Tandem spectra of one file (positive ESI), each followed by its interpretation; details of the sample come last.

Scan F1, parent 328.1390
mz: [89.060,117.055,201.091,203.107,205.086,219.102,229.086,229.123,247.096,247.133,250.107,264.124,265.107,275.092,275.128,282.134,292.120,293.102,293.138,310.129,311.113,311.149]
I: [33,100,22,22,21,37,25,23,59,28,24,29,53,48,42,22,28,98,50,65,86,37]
label: ["C4H9O2+","C5H9O3+",null,"C13H15O2+ (C2H7NO5 lost)","C12H13O3+ (C3H9NO4 lost)","C13H15O3+ (C2H7NO4 lost)","C14H13O3+ (CH9NO4 lost)",null,"C14H15O4+ (CH7NO3 lost)",null,null,"C14H18NO4+ (CH2O2 + H2O lost)","C14H17O5+ (CH5NO2 lost)","C15H15O5+ (2 H2O + NH3 lost)",null,"C14H20NO5+ (CH2O2 lost)","C15H18NO5+ (2 H2O lost)","C15H17O6+ (H2O + NH3 lost)",null,"C15H20NO6+ (H2O lost)","C15H19O7+ (NH3 lost)",null]
Annotation: Ion formula C15H22NO7+; adduct and structure open. tR 219 s.

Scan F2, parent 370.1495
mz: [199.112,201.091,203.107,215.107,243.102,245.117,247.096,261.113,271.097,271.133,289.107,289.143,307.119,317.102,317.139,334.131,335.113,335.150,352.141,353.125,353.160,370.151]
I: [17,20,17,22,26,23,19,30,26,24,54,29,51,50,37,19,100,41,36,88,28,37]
label: ["C14H15O+ (C3H9NO7 lost)","C13H13O2+ (C4H11NO6 lost)","C13H15O2+ (C4H9NO6 lost)","C14H15O2+ (C3H9NO6 lost)","C15H15O3+ (C2H9NO5 lost)",null,null,"C15H17O4+ (C2H7NO4 lost)","C16H15O4+ (CH9NO4 lost)",null,"C16H17O5+ (CH7NO3 lost)",null,"C16H19O6+ (CH5NO2 lost)","C17H17O6+ (2 H2O + NH3 lost)",null,"C17H20NO6+ (2 H2O lost)","C17H19O7+ (H2O + NH3 lost)",null,"C17H22NO7+ (H2O lost)","C17H21O8+ (NH3 lost)",null,"precursor"]
Annotation: Ion formula C17H24NO8+; adduct and structure open. tR 220 s.

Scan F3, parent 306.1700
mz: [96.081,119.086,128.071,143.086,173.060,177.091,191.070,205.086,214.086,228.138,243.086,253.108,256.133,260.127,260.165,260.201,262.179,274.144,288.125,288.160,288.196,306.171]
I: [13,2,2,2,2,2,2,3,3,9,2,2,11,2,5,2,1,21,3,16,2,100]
label: ["C6H10N+","C9H11+ (C8H13NO4 lost)","C6H10NO2+ (C11H14O2 lost)","C11H11+ (C6H13NO4 lost)","C11H9O2+ (C6H15NO2 lost)","C11H13O2+ (C6H11NO2 lost)",null,"C12H13O3+ (C5H11NO lost)",null,"C15H18NO+ (C2H6O3 lost)",null,null,"C16H18NO2+ (CH6O2 lost)",null,"C16H22NO2+ (CH2O2 lost)",null,null,"C16H20NO3+ (CH4O lost)",null,"C17H22NO3+ (H2O lost)",null,"precursor"]
Annotation: Likely formula C17H23NO4 ([M+H]+, ion C17H24NO4+). tR 224 s.

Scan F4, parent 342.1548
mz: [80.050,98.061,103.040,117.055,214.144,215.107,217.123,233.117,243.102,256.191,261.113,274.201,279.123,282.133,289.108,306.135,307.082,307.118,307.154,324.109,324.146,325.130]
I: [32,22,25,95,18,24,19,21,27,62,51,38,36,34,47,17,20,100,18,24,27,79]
label: ["C5H6N+","C5H8NO+","C4H7O3+","C5H9O3+","C11H20NO3+ (C5H4O4 lost)","C14H15O2+ (C2H9NO5 lost)","C14H17O2+ (C2H7NO5 lost)",null,"C15H15O3+ (CH9NO4 lost)",null,"C15H17O4+ (CH7NO3 lost)",null,"C15H19O5+ (CH5NO2 lost)",null,"C16H17O5+ (2 H2O + NH3 lost)","C16H20NO5+ (2 H2O lost)",null,"C16H19O6+ (H2O + NH3 lost)",null,null,"C16H22NO6+ (H2O lost)","C16H21O7+ (NH3 lost)"]
Annotation: Ion formula C16H24NO7+; adduct and structure open. tR 226 s.

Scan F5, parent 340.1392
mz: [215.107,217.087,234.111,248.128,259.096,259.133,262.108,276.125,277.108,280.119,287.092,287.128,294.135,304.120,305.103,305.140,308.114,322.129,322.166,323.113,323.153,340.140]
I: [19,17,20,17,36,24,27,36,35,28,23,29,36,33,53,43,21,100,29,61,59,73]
label: ["C14H15O2+ (C2H7NO5 lost)","C13H13O3+ (C3H9NO4 lost)",null,null,null,null,"C14H16NO4+ (C2H6O3 lost)","C15H18NO4+ (CH2O2 + H2O lost)","C15H17O5+ (CH5NO2 lost)","C14H18NO5+ (C2H4O2 lost)","C16H15O5+ (2 H2O + NH3 lost)",null,"C15H20NO5+ (CH2O2 lost)","C16H18NO5+ (2 H2O lost)","C16H17O6+ (H2O + NH3 lost)",null,"C15H18NO6+ (CH4O lost)","C16H20NO6+ (H2O lost)",null,"C16H19O7+ (NH3 lost)",null,"precursor"]
Annotation: Ion formula C16H22NO7+; adduct and structure open. tR 230 s.

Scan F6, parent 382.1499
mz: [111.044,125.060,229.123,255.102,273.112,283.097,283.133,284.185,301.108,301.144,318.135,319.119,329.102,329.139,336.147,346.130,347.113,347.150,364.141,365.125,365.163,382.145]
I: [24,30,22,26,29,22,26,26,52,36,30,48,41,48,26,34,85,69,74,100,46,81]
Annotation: Unknown. tR 230 s.

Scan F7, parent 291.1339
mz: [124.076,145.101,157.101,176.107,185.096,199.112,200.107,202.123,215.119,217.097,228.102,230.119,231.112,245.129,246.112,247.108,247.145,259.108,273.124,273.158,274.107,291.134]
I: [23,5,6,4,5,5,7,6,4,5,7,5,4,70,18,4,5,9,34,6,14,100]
label: ["C7H10NO+ (C8H9NO3 lost)",null,null,"C11H14NO+ (C4H5NO3 lost)","C13H13O+ (C2H6N2O3 lost)","C14H15O+ (CH4N2O3 lost)","C13H14NO+ (C2H5NO3 lost)","C13H16NO+ (C2H3NO3 lost)","C13H15N2O+ (C2H4O3 lost)","C12H13N2O2+ (C3H6O2 lost)","C14H14NO2+ (CH5NO2 lost)","C14H16NO2+ (CH3NO2 lost)",null,"C14H17N2O2+ (CH2O2 lost)",null,"C13H15N2O3+ (C2H4O lost)","C14H19N2O2+ (CO2 lost)","C14H15N2O3+ (CH4O lost)","C15H17N2O3+ (H2O lost)",null,null,"precursor"]
Annotation: Ion formula C15H19N2O4+; adduct and structure open. tR 236 s.

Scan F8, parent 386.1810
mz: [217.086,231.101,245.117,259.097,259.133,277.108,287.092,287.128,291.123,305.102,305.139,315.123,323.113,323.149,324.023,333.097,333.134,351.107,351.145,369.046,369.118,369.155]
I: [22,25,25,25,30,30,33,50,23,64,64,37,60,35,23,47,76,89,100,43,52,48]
label: [null,null,"C15H17O3+ (C3H11NO5 lost)","C15H15O4+ (C3H13NO4 lost)","C16H19O3+ (C2H9NO5 lost)","C15H17O5+ (C3H11NO3 lost)","C16H15O5+ (C2H13NO3 lost)","C17H19O4+ (CH9NO4 lost)","C16H19O5+ (C2H9NO3 lost)","C16H17O6+ (C2H11NO2 lost)","C17H21O5+ (CH7NO3 lost)","C18H19O5+ (H9NO3 lost)","C16H19O7+ (C2H9NO lost)","C17H23O6+ (CH5NO2 lost)",null,null,"C18H21O6+ (2 H2O + NH3 lost)",null,"C18H23O7+ (H2O + NH3 lost)",null,null,"C18H25O8+ (NH3 lost)"]
Annotation: Likely formula C18H24O8 ([M+NH4]+, ion C18H28NO8+). tR 237 s.

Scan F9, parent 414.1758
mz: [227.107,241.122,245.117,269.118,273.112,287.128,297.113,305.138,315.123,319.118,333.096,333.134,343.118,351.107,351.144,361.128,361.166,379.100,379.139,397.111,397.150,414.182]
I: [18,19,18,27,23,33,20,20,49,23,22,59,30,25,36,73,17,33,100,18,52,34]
label: ["C15H15O2+ (C4H13NO7 lost)","C16H17O2+ (C3H11NO7 lost)","C15H17O3+ (C4H11NO6 lost)","C17H17O3+ (C2H11NO6 lost)","C16H17O4+ (C3H11NO5 lost)","C17H19O4+ (C2H9NO5 lost)","C18H17O4+ (CH11NO5 lost)",null,"C18H19O5+ (CH9NO4 lost)","C17H19O6+ (C2H9NO3 lost)",null,"C18H21O6+ (CH7NO3 lost)","C19H19O6+ (H9NO3 lost)",null,"C18H23O7+ (CH5NO2 lost)","C19H21O7+ (2 H2O + NH3 lost)",null,null,"C19H23O8+ (H2O + NH3 lost)",null,"C19H25O9+ (NH3 lost)","precursor"]
Annotation: Likely formula C19H24O9 ([M+NH4]+, ion C19H28NO9+). tR 241 s.

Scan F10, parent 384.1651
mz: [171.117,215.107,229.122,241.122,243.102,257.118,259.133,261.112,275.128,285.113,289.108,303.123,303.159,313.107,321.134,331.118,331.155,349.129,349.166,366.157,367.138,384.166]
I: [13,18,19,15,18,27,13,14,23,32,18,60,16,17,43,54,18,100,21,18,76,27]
label: ["C13H15+","C14H15O2+ (C4H11NO6 lost)","C15H17O2+ (C3H9NO6 lost)","C16H17O2+ (C2H9NO6 lost)","C15H15O3+ (C3H11NO5 lost)","C16H17O3+ (C2H9NO5 lost)","C16H19O3+ (C2H7NO5 lost)","C15H17O4+ (C3H9NO4 lost)","C16H19O4+ (C2H7NO4 lost)","C17H17O4+ (CH9NO4 lost)","C16H17O5+ (C2H9NO3 lost)","C17H19O5+ (CH7NO3 lost)",null,null,"C17H21O6+ (CH5NO2 lost)","C18H19O6+ (2 H2O + NH3 lost)",null,"C18H21O7+ (H2O + NH3 lost)",null,"C18H24NO7+ (H2O lost)",null,"precursor"]
Annotation: Likely formula C18H22O8 ([M+NH4]+, ion C18H26NO8+). tR 243 s.

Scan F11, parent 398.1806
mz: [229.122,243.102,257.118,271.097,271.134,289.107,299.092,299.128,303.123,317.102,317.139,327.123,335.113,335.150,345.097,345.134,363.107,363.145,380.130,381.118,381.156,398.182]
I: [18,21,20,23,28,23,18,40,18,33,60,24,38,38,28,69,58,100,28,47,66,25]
label: [null,null,"C16H17O3+ (C3H11NO5 lost)","C16H15O4+ (C3H13NO4 lost)","C17H19O3+ (C2H9NO5 lost)","C16H17O5+ (C3H11NO3 lost)","C17H15O5+ (C2H13NO3 lost)","C18H19O4+ (CH9NO4 lost)","C17H19O5+ (C2H9NO3 lost)","C17H17O6+ (C2H11NO2 lost)","C18H21O5+ (CH7NO3 lost)","C19H19O5+ (H9NO3 lost)","C17H19O7+ (C2H9NO lost)","C18H23O6+ (CH5NO2 lost)",null,"C19H21O6+ (2 H2O + NH3 lost)",null,"C19H23O7+ (H2O + NH3 lost)",null,null,"C19H25O8+ (NH3 lost)","precursor"]
Annotation: Likely formula C19H24O8 ([M+NH4]+, ion C19H28NO8+). tR 245 s.

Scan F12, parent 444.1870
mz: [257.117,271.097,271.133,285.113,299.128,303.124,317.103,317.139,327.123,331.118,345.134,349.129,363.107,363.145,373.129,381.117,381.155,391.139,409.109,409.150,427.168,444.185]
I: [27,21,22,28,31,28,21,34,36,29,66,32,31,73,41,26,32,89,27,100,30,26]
label: [null,null,"C17H19O3+ (C3H11NO7 lost)","C17H17O4+ (C3H13NO6 lost)","C18H19O4+ (C2H11NO6 lost)","C17H19O5+ (C3H11NO5 lost)","C17H17O6+ (C3H13NO4 lost)","C18H21O5+ (C2H9NO5 lost)","C19H19O5+ (CH11NO5 lost)","C18H19O6+ (C2H11NO4 lost)","C19H21O6+ (CH9NO4 lost)","C18H21O7+ (C2H9NO3 lost)",null,"C19H23O7+ (CH7NO3 lost)","C20H21O7+ (H9NO3 lost)",null,"C19H25O8+ (CH5NO2 lost)","C20H23O8+ (2 H2O + NH3 lost)",null,"C20H25O9+ (H2O + NH3 lost)",null,"precursor"]
Annotation: Likely formula C20H26O10 ([M+NH4]+, ion C20H30NO10+). tR 247 s.

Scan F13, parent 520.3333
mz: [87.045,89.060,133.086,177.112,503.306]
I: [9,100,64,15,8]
label: ["C4H7O2+","C4H9O2+","C6H13O3+","C8H17O4+",null]
Annotation: Level 2: undecaethylene glycol | C22H46O12 | [M+NH4]+ | OCCOCCOCCOCCOCCOCCOCCOCCOCCOCCOCCO. tR 249 s.

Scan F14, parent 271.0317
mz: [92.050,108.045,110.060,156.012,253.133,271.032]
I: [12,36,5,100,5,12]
label: ["C6H6N+ (C3H5N3O2S2 lost)","C6H6NO+ (C3H5N3OS2 lost)","C6H8NO+ (C3H3N3OS2 lost)","C6H6NO2S+ (C3H5N3S lost)",null,"precursor"]
Annotation: [M+H]+ of C9H10N4O2S2. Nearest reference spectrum sulfamethizole, Cc1nnc(NS(=O)(=O)c2ccc(N)cc2)s1; the fit is partial, so an isomer is as likely. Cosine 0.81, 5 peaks. tR 252 s.

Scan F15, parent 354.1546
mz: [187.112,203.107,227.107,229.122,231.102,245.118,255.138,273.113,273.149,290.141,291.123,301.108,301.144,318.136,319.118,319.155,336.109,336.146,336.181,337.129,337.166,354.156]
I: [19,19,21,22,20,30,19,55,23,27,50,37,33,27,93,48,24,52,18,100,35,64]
label: ["C13H15O+ (C4H9NO6 lost)","C13H15O2+ (C4H9NO5 lost)","C15H15O2+ (C2H9NO5 lost)",null,"C14H15O3+ (C3H9NO4 lost)","C15H17O3+ (C2H7NO4 lost)",null,"C16H17O4+ (CH7NO3 lost)",null,"C16H20NO4+ (CH2O2 + H2O lost)","C16H19O5+ (CH5NO2 lost)","C17H17O5+ (2 H2O + NH3 lost)",null,"C17H20NO5+ (2 H2O lost)","C17H19O6+ (H2O + NH3 lost)",null,null,"C17H22NO6+ (H2O lost)",null,"C17H21O7+ (NH3 lost)",null,"precursor"]
Annotation: Ion formula C17H24NO7+; adduct and structure open. tR 252 s.

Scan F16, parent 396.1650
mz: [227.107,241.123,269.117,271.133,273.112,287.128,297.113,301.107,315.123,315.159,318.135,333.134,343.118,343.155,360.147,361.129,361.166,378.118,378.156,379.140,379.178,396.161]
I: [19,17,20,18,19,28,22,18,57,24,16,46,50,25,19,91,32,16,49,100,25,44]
label: ["C15H15O2+ (C4H11NO6 lost)","C16H17O2+ (C3H9NO6 lost)","C17H17O3+ (C2H9NO5 lost)","C17H19O3+ (C2H7NO5 lost)","C16H17O4+ (C3H9NO4 lost)","C17H19O4+ (C2H7NO4 lost)","C18H17O4+ (CH9NO4 lost)","C17H17O5+ (C2H9NO3 lost)","C18H19O5+ (CH7NO3 lost)",null,"C17H20NO5+ (C2H6O3 lost)","C18H21O6+ (CH5NO2 lost)","C19H19O6+ (2 H2O + NH3 lost)",null,"C19H22NO6+ (2 H2O lost)","C19H21O7+ (H2O + NH3 lost)",null,null,"C19H24NO7+ (H2O lost)","C19H23O8+ (NH3 lost)",null,null]
Annotation: Ion formula C19H26NO8+; adduct and structure open. tR 253 s.

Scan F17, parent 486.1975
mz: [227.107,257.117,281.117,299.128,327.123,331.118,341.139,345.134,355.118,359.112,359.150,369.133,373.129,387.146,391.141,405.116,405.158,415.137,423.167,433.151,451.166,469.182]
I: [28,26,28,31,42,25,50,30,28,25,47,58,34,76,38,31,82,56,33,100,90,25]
label: ["C15H15O2+",null,null,null,"C19H19O5+ (C3H13NO6 lost)",null,"C20H21O5+ (C2H11NO6 lost)","C19H21O6+ (C3H11NO5 lost)","C20H19O6+ (C2H13NO5 lost)",null,"C20H23O6+ (C2H9NO5 lost)","C21H21O6+ (CH11NO5 lost)","C20H21O7+ (C2H11NO4 lost)","C21H23O7+ (CH9NO4 lost)","C20H23O8+ (C2H9NO3 lost)",null,null,null,"C21H27O9+ (CH5NO2 lost)","C22H25O9+ (2 H2O + NH3 lost)",null,null]
Annotation: Likely formula C22H28O11 ([M+NH4]+, ion C22H32NO11+). tR 259 s.

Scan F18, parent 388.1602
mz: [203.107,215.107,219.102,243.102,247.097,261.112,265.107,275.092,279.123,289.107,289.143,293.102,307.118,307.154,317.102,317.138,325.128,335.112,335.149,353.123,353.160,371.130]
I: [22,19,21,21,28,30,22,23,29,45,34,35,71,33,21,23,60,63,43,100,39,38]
label: ["C13H15O2+ (C4H11NO7 lost)","C14H15O2+ (C3H11NO7 lost)","C13H15O3+ (C4H11NO6 lost)","C15H15O3+ (C2H11NO6 lost)","C14H15O4+ (C3H11NO5 lost)","C15H17O4+ (C2H9NO5 lost)","C14H17O5+ (C3H9NO4 lost)","C15H15O5+ (C2H11NO4 lost)","C15H19O5+ (C2H7NO4 lost)","C16H17O5+ (CH9NO4 lost)",null,"C15H17O6+ (C2H9NO3 lost)","C16H19O6+ (CH7NO3 lost)",null,"C17H17O6+ (H9NO3 lost)",null,"C16H21O7+ (CH5NO2 lost)",null,null,"C17H21O8+ (H2O + NH3 lost)",null,null]
Annotation: Likely formula C17H22O9 ([M+NH4]+, ion C17H26NO9+). tR 263 s.

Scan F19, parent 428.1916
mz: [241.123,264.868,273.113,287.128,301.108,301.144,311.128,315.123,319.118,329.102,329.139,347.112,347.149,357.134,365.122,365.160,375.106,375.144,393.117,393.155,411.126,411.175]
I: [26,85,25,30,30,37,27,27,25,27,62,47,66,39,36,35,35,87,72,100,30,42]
label: [null,null,null,"C17H19O4+ (C3H11NO5 lost)","C17H17O5+ (C3H13NO4 lost)","C18H21O4+ (C2H9NO5 lost)","C19H19O4+ (CH11NO5 lost)","C18H19O5+ (C2H11NO4 lost)","C17H19O6+ (C3H11NO3 lost)","C18H17O6+ (C2H13NO3 lost)","C19H21O5+ (CH9NO4 lost)",null,"C19H23O6+ (CH7NO3 lost)","C20H21O6+ (H9NO3 lost)",null,"C19H25O7+ (CH5NO2 lost)",null,"C20H23O7+ (2 H2O + NH3 lost)",null,"C20H25O8+ (H2O + NH3 lost)",null,null]
Annotation: Likely formula C20H26O9 ([M+NH4]+, ion C20H30NO9+). tR 266 s.

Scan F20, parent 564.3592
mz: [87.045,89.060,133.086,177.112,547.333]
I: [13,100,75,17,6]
label: ["C4H7O2+","C4H9O2+","C6H13O3+","C8H17O4+","C24H51O13+ (NH3 lost)"]
Annotation: Tentative: dodecaethylene glycol (C24H50O13, [M+NH4]+), OCCOCCOCCOCCOCCOCCOCCOCCOCCOCCOCCOCCO, or a close isomer. tR 267 s.

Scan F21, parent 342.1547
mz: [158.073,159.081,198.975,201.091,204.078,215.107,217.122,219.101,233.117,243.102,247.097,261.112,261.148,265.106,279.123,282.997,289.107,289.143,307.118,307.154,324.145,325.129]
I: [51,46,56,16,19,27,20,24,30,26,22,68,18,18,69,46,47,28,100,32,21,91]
label: ["C11H10O+•","C11H11O+ (C5H13NO6 lost)",null,"C13H13O2+ (C3H11NO5 lost)","C12H12O3+•","C14H15O2+ (C2H9NO5 lost)","C14H17O2+ (C2H7NO5 lost)",null,"C14H17O3+ (C2H7NO4 lost)","C15H15O3+ (CH9NO4 lost)","C14H15O4+ (C2H9NO3 lost)","C15H17O4+ (CH7NO3 lost)",null,null,"C15H19O5+ (CH5NO2 lost)",null,"C16H17O5+ (2 H2O + NH3 lost)",null,"C16H19O6+ (H2O + NH3 lost)",null,"C16H22NO6+ (H2O lost)","C16H21O7+ (NH3 lost)"]
Annotation: Ion formula C16H24NO7+; adduct and structure open. tR 268 s.

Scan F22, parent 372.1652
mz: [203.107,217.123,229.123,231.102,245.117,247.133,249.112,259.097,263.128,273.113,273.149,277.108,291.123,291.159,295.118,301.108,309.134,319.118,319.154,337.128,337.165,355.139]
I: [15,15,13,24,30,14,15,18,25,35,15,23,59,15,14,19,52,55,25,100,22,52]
label: ["C13H15O2+ (C4H11NO6 lost)","C14H17O2+ (C3H9NO6 lost)","C15H17O2+ (C2H9NO6 lost)","C14H15O3+ (C3H11NO5 lost)","C15H17O3+ (C2H9NO5 lost)","C15H19O3+ (C2H7NO5 lost)",null,"C15H15O4+ (C2H11NO4 lost)","C15H19O4+ (C2H7NO4 lost)","C16H17O4+ (CH9NO4 lost)",null,"C15H17O5+ (C2H9NO3 lost)","C16H19O5+ (CH7NO3 lost)",null,"C15H19O6+ (C2H7NO2 lost)","C17H17O5+ (H9NO3 lost)","C16H21O6+ (CH5NO2 lost)","C17H19O6+ (2 H2O + NH3 lost)",null,"C17H21O7+ (H2O + NH3 lost)",null,"C17H23O8+ (NH3 lost)"]
Annotation: Likely formula C17H22O8 ([M+NH4]+, ion C17H26NO8+). tR 268 s.

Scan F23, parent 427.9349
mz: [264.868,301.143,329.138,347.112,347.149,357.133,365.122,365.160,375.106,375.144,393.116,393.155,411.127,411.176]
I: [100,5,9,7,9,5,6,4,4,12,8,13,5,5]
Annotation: No confident match or formula. tR 270 s.

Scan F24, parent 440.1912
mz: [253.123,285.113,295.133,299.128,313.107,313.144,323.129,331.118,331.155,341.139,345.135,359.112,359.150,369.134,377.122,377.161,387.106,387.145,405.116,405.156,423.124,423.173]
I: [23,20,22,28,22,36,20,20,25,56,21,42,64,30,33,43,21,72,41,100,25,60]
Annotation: No confident match or formula. tR 270 s.

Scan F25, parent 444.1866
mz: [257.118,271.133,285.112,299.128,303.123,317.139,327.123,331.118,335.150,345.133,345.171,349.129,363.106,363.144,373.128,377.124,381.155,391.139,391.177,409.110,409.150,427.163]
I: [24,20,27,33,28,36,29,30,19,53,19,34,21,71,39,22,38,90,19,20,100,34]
label: [null,"C17H19O3+ (C3H11NO7 lost)","C17H17O4+ (C3H13NO6 lost)","C18H19O4+ (C2H11NO6 lost)","C17H19O5+ (C3H11NO5 lost)","C18H21O5+ (C2H9NO5 lost)","C19H19O5+ (CH11NO5 lost)","C18H19O6+ (C2H11NO4 lost)","C18H23O6+ (C2H7NO4 lost)","C19H21O6+ (CH9NO4 lost)",null,"C18H21O7+ (C2H9NO3 lost)",null,"C19H23O7+ (CH7NO3 lost)","C20H21O7+ (H9NO3 lost)","C19H21O8+ (CH9NO2 lost)","C19H25O8+ (CH5NO2 lost)","C20H23O8+ (2 H2O + NH3 lost)",null,null,"C20H25O9+ (H2O + NH3 lost)","C20H27O10+ (NH3 lost)"]
Annotation: Likely formula C20H26O10 ([M+NH4]+, ion C20H30NO10+). tR 271 s.

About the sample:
Source given for the study: environmental samples
Instrument: Q Exactive
Preparation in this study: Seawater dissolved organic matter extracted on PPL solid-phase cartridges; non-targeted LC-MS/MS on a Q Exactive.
Extract: PPL solid-phase extraction
Setting: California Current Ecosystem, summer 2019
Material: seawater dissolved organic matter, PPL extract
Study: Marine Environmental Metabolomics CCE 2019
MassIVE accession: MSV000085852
